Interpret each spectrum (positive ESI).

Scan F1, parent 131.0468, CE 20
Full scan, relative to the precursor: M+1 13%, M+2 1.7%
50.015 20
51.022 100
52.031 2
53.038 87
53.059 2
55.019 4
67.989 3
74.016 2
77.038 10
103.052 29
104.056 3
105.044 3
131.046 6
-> The ion is C9H7O+. Estimated probability 0.99. It comes off at 519 s.
Fragment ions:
51.022 C4H3+ loss of C5H4O
77.038 C6H5+ loss of C3H2O

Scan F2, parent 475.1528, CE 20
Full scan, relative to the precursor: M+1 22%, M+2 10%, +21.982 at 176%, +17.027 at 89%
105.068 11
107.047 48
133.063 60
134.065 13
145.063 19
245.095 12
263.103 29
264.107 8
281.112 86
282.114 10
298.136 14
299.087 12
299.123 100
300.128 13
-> C24H27O10+; most likely C24H26O10 as [M+H]+. No structure assigned. Likely class: Lignan glycosides. Estimated probability 0.94. It comes off at 526 s.
Possible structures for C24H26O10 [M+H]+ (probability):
Enterolactone 3''-glucuronide, O=C1OCC(Cc2cccc(OC3OC(C(=O)O)C(O)C(O)C3O)c2)C1Cc1cccc(O)c1 (36%)
Enterolactone 3'-glucuronide, O=C1OCC(Cc2cccc(O)c2)C1Cc1cccc(OC2OC(C(=O)O)C(O)C(O)C2O)c1 (32%)
other (32%)
Fragment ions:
105.068 C8H9+
107.047 C7H7O+
133.063 C9H9O+
145.063 C10H9O+
245.095 C18H13O+
263.103 C18H15O2+
299.087 C17H15O5+ loss of C7H12O5
299.123 C18H19O4+ loss of C6H8O6

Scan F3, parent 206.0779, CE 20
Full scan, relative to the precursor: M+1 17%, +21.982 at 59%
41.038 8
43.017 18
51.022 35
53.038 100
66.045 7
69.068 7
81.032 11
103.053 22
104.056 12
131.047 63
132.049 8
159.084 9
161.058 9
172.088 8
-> The ion is C11H12NO3+. Estimated probability 0.99. It comes off at 514 s.
Fragment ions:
41.038 C3H5+ loss of C8H7NO3
43.017 C2H3O+ loss of C9H9NO2
51.022 C4H3+ loss of C7H9NO3
53.038 C4H5+ loss of C7H7NO3
81.032 C5H5O+ loss of C6H7NO2
103.053 C8H7+ loss of C3H5NO3
131.047 C9H7O+ loss of C2H5NO2
161.058 C10H9O2+ loss of CH3NO

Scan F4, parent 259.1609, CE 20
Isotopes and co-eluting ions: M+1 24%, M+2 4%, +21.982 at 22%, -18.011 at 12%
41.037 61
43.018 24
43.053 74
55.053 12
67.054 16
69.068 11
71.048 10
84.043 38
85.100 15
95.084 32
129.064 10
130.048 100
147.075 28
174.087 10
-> C12H23N2O4+; most likely C12H22N2O4 as [M+H]+. No structure assigned. Likely class: Carboxylic acids and derivatives. Estimated probability 0.94. It comes off at 488 s.
Possible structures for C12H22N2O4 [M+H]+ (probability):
Gln-C7:0, CCCCCCC(=O)NC(CCC(N)=O)C(=O)O (7%)
4-methylhexanoylglutamine, CCC(C)CCC(=O)NC(CCC(N)=O)C(=O)O (3%)
other (90%)
Fragment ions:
41.037 C3H5+
43.018 C2H3O+
43.053 C3H7+
55.053 C4H7+
67.054 C5H7+ loss of C7H16N2O4
69.068 C5H9+ loss of C7H14N2O4
71.048 C4H7O+ loss of C8H16N2O3
84.043 C4H6NO+ loss of C8H17NO3
85.100 C6H13+ loss of C6H10N2O4
95.084 C7H11+ loss of C5H12N2O4
129.064 C5H9N2O2+ loss of C7H14O2
130.048 C5H8NO3+ loss of C7H15NO
147.075 C5H11N2O3+ loss of C7H12O

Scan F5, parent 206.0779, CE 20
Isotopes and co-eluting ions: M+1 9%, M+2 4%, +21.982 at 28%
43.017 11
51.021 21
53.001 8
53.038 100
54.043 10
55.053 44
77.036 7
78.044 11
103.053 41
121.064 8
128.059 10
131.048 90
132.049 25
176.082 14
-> The ion is C11H12NO3+. Estimated probability 0.99. It comes off at 514 s.
Fragment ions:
43.017 C2H3O+ loss of C9H9NO2
51.021 C4H3+ loss of C7H9NO3
53.001 C3HO+ loss of C8H11NO2
53.038 C4H5+ loss of C7H7NO3
55.053 C4H7+ loss of C7H5NO3
103.053 C8H7+ loss of C3H5NO3
121.064 C8H9O+ loss of C3H3NO2
131.048 C9H7O+ loss of C2H5NO2

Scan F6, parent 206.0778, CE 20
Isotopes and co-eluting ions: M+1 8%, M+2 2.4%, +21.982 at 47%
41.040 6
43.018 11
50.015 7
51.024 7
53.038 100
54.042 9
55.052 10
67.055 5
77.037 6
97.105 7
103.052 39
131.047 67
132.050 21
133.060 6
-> The ion is C11H12NO3+. Estimated probability 0.99. It comes off at 515 s.
Fragment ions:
41.040 C3H5+ loss of C8H7NO3
43.018 C2H3O+ loss of C9H9NO2
51.024 C4H3+ loss of C7H9NO3
53.038 C4H5+ loss of C7H7NO3
55.052 C4H7+ loss of C7H5NO3
67.055 C5H7+ loss of C6H5NO3
77.037 C6H5+ loss of C5H7NO3
103.052 C8H7+ loss of C3H5NO3
131.047 C9H7O+ loss of C2H5NO2

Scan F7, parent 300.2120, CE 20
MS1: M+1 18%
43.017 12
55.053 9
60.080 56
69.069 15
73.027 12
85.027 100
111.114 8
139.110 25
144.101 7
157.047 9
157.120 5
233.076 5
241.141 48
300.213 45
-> The ion is C16H30NO4+. Likely class: Fatty Acyls. Estimated probability 1.00. It comes off at 515 s.
Fragment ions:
43.017 C2H3O+
55.053 C4H7+
60.080 C3H10N+
69.069 C5H9+
73.027 C3H5O2+
85.027 C4H5O2+
111.114 C8H15+ loss of C8H15NO4
139.110 C9H15O+ loss of C7H15NO3
144.101 C7H14NO2+ loss of C9H16O2
157.047 C7H9O4+ loss of C9H21N
157.120 C9H17O2+ loss of C7H13NO2
241.141 C13H21O4+ loss of C3H9N
300.213 C16H30NO4+ precursor

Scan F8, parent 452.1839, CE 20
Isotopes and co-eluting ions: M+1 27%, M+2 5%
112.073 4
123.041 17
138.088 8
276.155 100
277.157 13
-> The ion is C22H30NO9+. Likely class: Organooxygen compounds. Estimated probability 0.93. It comes off at 521 s.

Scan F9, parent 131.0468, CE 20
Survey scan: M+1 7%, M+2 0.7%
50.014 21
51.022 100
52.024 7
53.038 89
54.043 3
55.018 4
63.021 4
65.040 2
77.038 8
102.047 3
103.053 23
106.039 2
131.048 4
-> The ion is C9H7O+. Estimated probability 0.99. It comes off at 518 s.
Fragment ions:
51.022 C4H3+ loss of C5H4O
63.021 C5H3+ loss of C4H4O
77.038 C6H5+ loss of C3H2O
103.053 C8H7+ loss of CO
131.048 C9H7O+ precursor

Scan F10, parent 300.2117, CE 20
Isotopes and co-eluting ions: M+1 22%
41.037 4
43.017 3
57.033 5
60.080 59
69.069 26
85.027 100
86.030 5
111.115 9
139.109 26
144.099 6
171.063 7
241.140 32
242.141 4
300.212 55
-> The ion is C16H30NO4+. Likely class: Fatty Acyls. Estimated probability 1.00. It comes off at 502 s.
Fragment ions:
57.033 C3H5O+
60.080 C3H10N+
69.069 C5H9+
85.027 C4H5O2+
111.115 C8H15+ loss of C8H15NO4
139.109 C9H15O+ loss of C7H15NO3
171.063 C8H11O4+ loss of C8H19N
241.140 C13H21O4+ loss of C3H9N
300.212 C16H30NO4+ precursor

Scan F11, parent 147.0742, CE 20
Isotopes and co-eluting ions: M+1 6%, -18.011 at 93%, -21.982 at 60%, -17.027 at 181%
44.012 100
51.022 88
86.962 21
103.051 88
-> The ion is C5H11N2O3+. This ion alone may not settle the call. Estimated probability 0.94. It comes off at 512 s.
Fragment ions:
44.012 CH2NO+ loss of C4H9NO2
51.022 C4H3+ loss of CH8N2O3
103.051 C3H7N2O2+ loss of C2H4O

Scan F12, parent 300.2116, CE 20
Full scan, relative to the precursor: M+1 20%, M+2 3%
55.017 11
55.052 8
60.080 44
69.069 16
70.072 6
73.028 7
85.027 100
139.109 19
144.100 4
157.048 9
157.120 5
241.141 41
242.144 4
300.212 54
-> The ion is C16H30NO4+. Likely class: Fatty Acyls. Estimated probability 1.00. It comes off at 515 s.
Fragment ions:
55.017 C3H3O+
55.052 C4H7+
60.080 C3H10N+
69.069 C5H9+
73.028 C3H5O2+
85.027 C4H5O2+
139.109 C9H15O+ loss of C7H15NO3
144.100 C7H14NO2+ loss of C9H16O2
157.048 C7H9O4+ loss of C9H21N
241.141 C13H21O4+ loss of C3H9N
300.212 C16H30NO4+ precursor

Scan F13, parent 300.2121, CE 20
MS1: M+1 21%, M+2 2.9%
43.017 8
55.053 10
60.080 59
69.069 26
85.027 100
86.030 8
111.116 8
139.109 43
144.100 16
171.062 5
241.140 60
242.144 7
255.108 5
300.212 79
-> The ion is C16H30NO4+. Likely class: Fatty Acyls. Estimated probability 1.00. It comes off at 499 s.
Fragment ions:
43.017 C2H3O+
55.053 C4H7+
60.080 C3H10N+
69.069 C5H9+
85.027 C4H5O2+
111.116 C8H15+ loss of C8H15NO4
144.100 C7H14NO2+ loss of C9H16O2
171.062 C8H11O4+ loss of C8H19N
241.140 C13H21O4+ loss of C3H9N
300.212 C16H30NO4+ precursor

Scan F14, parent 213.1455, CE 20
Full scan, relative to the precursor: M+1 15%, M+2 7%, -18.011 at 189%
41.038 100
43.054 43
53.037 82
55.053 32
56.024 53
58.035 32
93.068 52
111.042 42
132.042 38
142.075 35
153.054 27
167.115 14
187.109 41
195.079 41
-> The ion is C12H21O3+. This ion alone may not settle the call. Estimated probability 0.92. It comes off at 498 s.
Fragment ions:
41.038 C3H5+ loss of C9H16O3
43.054 C3H7+ loss of C9H14O3
53.037 C4H5+ loss of C8H16O3
55.053 C4H7+ loss of C8H14O3
93.068 C7H9+ loss of C5H12O3
111.042 C6H7O2+ loss of C6H14O

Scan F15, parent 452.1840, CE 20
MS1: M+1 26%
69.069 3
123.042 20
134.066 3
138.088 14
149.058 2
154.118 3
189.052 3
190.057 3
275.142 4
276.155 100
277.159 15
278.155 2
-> The ion is C22H30NO9+. Likely class: Organooxygen compounds. Estimated probability 0.93. It comes off at 522 s.
Fragment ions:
123.042 C7H7O2+
275.142 C20H19O+ loss of C2H11NO8

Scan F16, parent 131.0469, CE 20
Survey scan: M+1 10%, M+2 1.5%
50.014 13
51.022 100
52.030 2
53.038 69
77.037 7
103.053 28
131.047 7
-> The ion is C9H7O+. May be an in-source fragment. Estimated probability 0.99. It comes off at 516 s.
Fragment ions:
51.022 C4H3+ loss of C5H4O
77.037 C6H5+ loss of C3H2O
103.053 C8H7+ loss of CO
131.047 C9H7O+ precursor

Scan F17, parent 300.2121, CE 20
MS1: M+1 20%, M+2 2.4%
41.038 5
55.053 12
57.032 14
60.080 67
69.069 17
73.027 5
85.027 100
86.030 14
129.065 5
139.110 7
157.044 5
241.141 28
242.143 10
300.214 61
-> The ion is C16H30NO4+. Likely class: Fatty Acyls. Estimated probability 1.00. It comes off at 514 s.
Fragment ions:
41.038 C3H5+
55.053 C4H7+
57.032 C3H5O+
60.080 C3H10N+
69.069 C5H9+
73.027 C3H5O2+
85.027 C4H5O2+
139.110 C9H15O+ loss of C7H15NO3
241.141 C13H21O4+ loss of C3H9N
300.214 C16H30NO4+ precursor

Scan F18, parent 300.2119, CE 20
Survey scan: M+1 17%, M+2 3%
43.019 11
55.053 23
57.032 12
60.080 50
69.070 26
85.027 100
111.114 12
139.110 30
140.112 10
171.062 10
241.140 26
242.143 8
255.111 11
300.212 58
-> The ion is C16H30NO4+. Likely class: Fatty Acyls. Estimated probability 1.00. It comes off at 499 s.
Fragment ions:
43.019 C2H3O+
55.053 C4H7+
57.032 C3H5O+
60.080 C3H10N+
69.070 C5H9+
85.027 C4H5O2+
139.110 C9H15O+ loss of C7H15NO3
241.140 C13H21O4+ loss of C3H9N
300.212 C16H30NO4+ precursor

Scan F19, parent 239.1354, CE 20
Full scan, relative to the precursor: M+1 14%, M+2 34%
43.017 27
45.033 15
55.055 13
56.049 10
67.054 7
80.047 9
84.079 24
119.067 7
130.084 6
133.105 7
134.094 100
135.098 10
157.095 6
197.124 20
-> C12H19N2O3+; most likely C12H18N2O3 as [M+H]+. No structure assigned. Likely class: Carboxylic acids and derivatives. Estimated probability 0.90. It comes off at 519 s.
Possible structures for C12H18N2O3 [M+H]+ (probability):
CC(=O)NC(CCCCn1cccc1)C(=O)O (in silico) (12%)
CC(=O)c1cccn1CCCCC(N)C(=O)O (in silico) (7%)
other (81%)
Fragment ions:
43.017 C2H3O+ loss of C10H16N2O2
45.033 C2H5O+ loss of C10H14N2O2
55.055 C4H7+ loss of C8H12N2O3
56.049 C3H6N+ loss of C9H13NO3
67.054 C5H7+ loss of C7H12N2O3
84.079 C5H10N+ loss of C7H9NO3
130.084 C6H12NO2+ loss of C6H7NO
157.095 C7H13N2O2+ loss of C5H6O

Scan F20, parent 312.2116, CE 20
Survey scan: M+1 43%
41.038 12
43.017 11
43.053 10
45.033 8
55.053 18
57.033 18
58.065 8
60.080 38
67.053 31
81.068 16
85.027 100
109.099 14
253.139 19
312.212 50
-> The ion is C17H30NO4+. Likely class: Fatty Acyls. Estimated probability 0.99. It comes off at 525 s.
Fragment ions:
41.038 C3H5+
43.017 C2H3O+
43.053 C3H7+
45.033 C2H5O+
55.053 C4H7+
57.033 C3H5O+
58.065 C3H8N+
60.080 C3H10N+
67.053 C5H7+
81.068 C6H9+
85.027 C4H5O2+
109.099 C8H13+
312.212 C17H30NO4+ precursor

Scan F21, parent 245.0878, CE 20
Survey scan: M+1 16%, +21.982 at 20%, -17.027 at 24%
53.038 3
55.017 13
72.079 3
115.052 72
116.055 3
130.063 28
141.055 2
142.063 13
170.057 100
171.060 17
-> C13H13N2O3+; most likely C13H12N2O3 as [M+H]+. No structure assigned. Likely class: Carboxylic acids and derivatives. Estimated probability 0.96. It comes off at 515 s.
Possible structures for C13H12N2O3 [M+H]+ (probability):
Indolyl-3-acryloylglycine, O=C(O)CNC(=O)C=Cc1c[nH]c2ccccc12 (30%)
2-[3-(1H-indol-2-yl)prop-2-enoylamino]acetic acid, O=C(O)CNC(=O)C=Cc1cc2ccccc2[nH]1 (18%)
other (52%)
Fragment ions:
55.017 C3H3O+ loss of C10H10N2O2
115.052 C9H7+ loss of C4H6N2O3
130.063 C9H8N+ loss of C4H5NO3
142.063 C10H8N+ loss of C3H5NO3
170.057 C11H8NO+ loss of C2H5NO2

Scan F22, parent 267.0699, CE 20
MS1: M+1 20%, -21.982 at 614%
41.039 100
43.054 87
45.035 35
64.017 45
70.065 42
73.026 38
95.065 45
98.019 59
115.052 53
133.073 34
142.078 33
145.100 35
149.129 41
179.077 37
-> C13H12N2NaO3+; most likely C13H12N2O3 as [M+Na]+. No structure assigned. Likely class: Carboxylic acids and derivatives. This ion alone may not settle the call. Estimated probability 0.93. It comes off at 508 s.
Fragment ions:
41.039 C3H5+
43.054 C3H7+
70.065 C4H8N+ loss of C9H4NNaO3
98.019 C2H5NNaO2+ loss of C11H7NO

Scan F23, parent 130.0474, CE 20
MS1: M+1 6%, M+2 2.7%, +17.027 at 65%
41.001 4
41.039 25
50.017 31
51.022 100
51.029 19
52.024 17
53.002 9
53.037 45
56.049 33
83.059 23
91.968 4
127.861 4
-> C5H8NO3+; most likely C5H7NO3 as [M+H]+. No structure assigned. Estimated probability 0.95. It comes off at 510 s.
Possible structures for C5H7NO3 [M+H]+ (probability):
Pyroglutamic acid, O=C1CCC(C(=O)O)N1 (9%)
4-hydroxy-2,3-dihydro-1H-pyrrole-2-carboxylic acid, O=C(O)C1CC(O)=CN1 (4%)
other (87%)
Fragment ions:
41.001 C2HO+ loss of C3H7NO2
41.039 C3H5+ loss of C2H3NO3
51.022 C4H3+ loss of CH5NO3
53.002 C3HO+ loss of C2H7NO2
53.037 C4H5+ loss of CH3NO3
56.049 C3H6N+ loss of C2H2O3

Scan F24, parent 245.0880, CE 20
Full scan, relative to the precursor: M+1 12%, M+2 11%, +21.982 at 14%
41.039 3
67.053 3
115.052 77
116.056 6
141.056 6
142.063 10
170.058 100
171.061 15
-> C13H13N2O3+; most likely C13H12N2O3 as [M+H]+. No structure assigned. Likely class: Carboxylic acids and derivatives. Estimated probability 0.98. It comes off at 507 s.
Possible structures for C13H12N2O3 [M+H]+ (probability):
Indolyl-3-acryloylglycine, O=C(O)CNC(=O)C=Cc1c[nH]c2ccccc12 (30%)
2-[3-(1H-indol-2-yl)prop-2-enoylamino]acetic acid, O=C(O)CNC(=O)C=Cc1cc2ccccc2[nH]1 (18%)
other (52%)
Fragment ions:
115.052 C9H7+ loss of C4H6N2O3
142.063 C10H8N+ loss of C3H5NO3
170.058 C11H8NO+ loss of C2H5NO2

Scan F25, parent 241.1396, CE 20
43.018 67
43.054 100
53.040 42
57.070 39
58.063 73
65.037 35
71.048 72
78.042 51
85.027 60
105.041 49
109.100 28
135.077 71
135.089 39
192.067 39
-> The ion is C13H21O4+. May be an in-source fragment. Estimated probability 0.98. It comes off at 500 s.
Fragment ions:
43.018 C2H3O+ loss of C11H18O3
43.054 C3H7+ loss of C10H14O4
53.040 C4H5+ loss of C9H16O4
57.070 C4H9+ loss of C9H12O4
65.037 C5H5+ loss of C8H16O4
71.048 C4H7O+ loss of C9H14O3
85.027 C4H5O2+ loss of C9H16O2
109.100 C8H13+ loss of C5H8O4

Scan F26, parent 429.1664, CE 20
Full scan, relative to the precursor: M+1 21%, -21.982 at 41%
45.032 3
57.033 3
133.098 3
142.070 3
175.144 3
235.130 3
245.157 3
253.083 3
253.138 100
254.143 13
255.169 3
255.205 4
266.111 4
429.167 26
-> The ion is C18H30NaO10+. Estimated probability 0.98. It comes off at 497 s.
Fragment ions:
253.138 C12H22NaO4+ loss of C6H8O6
429.167 C18H30NaO10+ precursor

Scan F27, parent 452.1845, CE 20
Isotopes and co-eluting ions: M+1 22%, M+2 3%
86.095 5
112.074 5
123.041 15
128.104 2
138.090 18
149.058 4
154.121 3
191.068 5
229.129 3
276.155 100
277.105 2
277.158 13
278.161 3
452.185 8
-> C22H30NO9+; most likely C22H29NO9 as [M+H]+. No structure assigned. Likely class: Organooxygen compounds. Estimated probability 0.90. It comes off at 512 s.
Possible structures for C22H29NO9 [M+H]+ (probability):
O=C(O)C1OC(Oc2cc(CCC=CC(=O)N3CCCCC3)ccc2O)C(O)C(O)C1O (in silico) (8%)
O=C(O)C1OC(Oc2ccc(CCC=CC(=O)N3CCCCC3)cc2O)C(O)C(O)C1O (in silico) (3%)
other (89%)
Fragment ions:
86.095 C5H12N+
112.074 C6H10NO+
138.090 C8H12NO+
191.068 C11H11O3+
452.185 C22H30NO9+ precursor

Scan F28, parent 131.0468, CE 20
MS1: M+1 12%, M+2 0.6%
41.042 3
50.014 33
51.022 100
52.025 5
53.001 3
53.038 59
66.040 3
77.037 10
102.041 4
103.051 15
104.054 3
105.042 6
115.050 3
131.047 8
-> The ion is C9H7O+. May be an in-source fragment. Estimated probability 0.99. It comes off at 516 s.
Fragment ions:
51.022 C4H3+ loss of C5H4O
77.037 C6H5+ loss of C3H2O
131.047 C9H7O+ precursor

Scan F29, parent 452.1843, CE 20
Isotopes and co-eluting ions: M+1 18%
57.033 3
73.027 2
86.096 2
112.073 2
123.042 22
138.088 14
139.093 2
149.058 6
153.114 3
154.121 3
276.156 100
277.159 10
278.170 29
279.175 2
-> The ion is C22H30NO9+. Likely class: Organooxygen compounds. Estimated probability 0.92. It comes off at 526 s.
Fragment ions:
123.042 C7H7O2+
149.058 C9H9O2+

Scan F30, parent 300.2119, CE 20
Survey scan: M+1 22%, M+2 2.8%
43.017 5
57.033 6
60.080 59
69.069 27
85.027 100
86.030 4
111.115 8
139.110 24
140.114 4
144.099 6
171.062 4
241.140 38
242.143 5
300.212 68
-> The ion is C16H30NO4+. Likely class: Fatty Acyls. Estimated probability 1.00. It comes off at 500 s.
Fragment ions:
43.017 C2H3O+
57.033 C3H5O+
60.080 C3H10N+
69.069 C5H9+
85.027 C4H5O2+
111.115 C8H15+ loss of C8H15NO4
139.110 C9H15O+ loss of C7H15NO3
144.099 C7H14NO2+ loss of C9H16O2
241.140 C13H21O4+ loss of C3H9N
300.212 C16H30NO4+ precursor

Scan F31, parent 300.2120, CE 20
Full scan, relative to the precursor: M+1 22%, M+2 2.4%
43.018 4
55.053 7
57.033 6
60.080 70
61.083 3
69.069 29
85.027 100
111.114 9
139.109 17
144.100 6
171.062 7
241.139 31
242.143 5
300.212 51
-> The ion is C16H30NO4+. Likely class: Fatty Acyls. Estimated probability 1.00. It comes off at 501 s.
Fragment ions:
43.018 C2H3O+
55.053 C4H7+
57.033 C3H5O+
60.080 C3H10N+
69.069 C5H9+
85.027 C4H5O2+
111.114 C8H15+ loss of C8H15NO4
139.109 C9H15O+ loss of C7H15NO3
144.100 C7H14NO2+ loss of C9H16O2
300.212 C16H30NO4+ precursor

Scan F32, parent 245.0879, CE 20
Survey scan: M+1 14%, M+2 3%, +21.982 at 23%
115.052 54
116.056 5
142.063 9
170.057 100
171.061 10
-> C13H13N2O3+; most likely C13H12N2O3 as [M+H]+. No structure assigned. Likely class: Carboxylic acids and derivatives. Estimated probability 0.99. It comes off at 507 s.
Possible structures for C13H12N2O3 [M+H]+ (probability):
Indolyl-3-acryloylglycine, O=C(O)CNC(=O)C=Cc1c[nH]c2ccccc12 (30%)
2-[3-(1H-indol-2-yl)prop-2-enoylamino]acetic acid, O=C(O)CNC(=O)C=Cc1cc2ccccc2[nH]1 (18%)
other (52%)
Fragment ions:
115.052 C9H7+ loss of C4H6N2O3
142.063 C10H8N+ loss of C3H5NO3
170.057 C11H8NO+ loss of C2H5NO2

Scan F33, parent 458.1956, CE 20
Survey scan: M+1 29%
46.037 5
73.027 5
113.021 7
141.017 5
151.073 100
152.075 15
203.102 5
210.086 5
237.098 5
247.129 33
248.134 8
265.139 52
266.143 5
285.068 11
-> C21H32NO10+; most likely C21H28O10 as [M+NH4]+. No structure assigned. Likely class: Organooxygen compounds. Estimated probability 0.92. It comes off at 519 s.
Possible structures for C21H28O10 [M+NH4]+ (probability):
gamma-CEHC glucuronide, Cc1c(OC2OC(C(=O)O)C(O)C(O)C2O)cc2c(c1C)OC(C)(CCC(=O)O)CC2 (45%)
other (55%)
Fragment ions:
73.027 C3H5O2+
113.021 C5H5O3+
141.017 C6H5O4+
151.073 C9H11O2+
247.129 C15H19O3+
265.139 C15H21O4+ loss of C6H11NO6

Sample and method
Organism or sample type: Homo sapiens
Mass spectrometer: Bruker TIMS tof MS
Study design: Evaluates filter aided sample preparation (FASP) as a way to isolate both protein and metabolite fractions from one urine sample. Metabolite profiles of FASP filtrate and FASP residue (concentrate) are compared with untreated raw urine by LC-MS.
Material: urine
Extract: untreated raw urine
Sample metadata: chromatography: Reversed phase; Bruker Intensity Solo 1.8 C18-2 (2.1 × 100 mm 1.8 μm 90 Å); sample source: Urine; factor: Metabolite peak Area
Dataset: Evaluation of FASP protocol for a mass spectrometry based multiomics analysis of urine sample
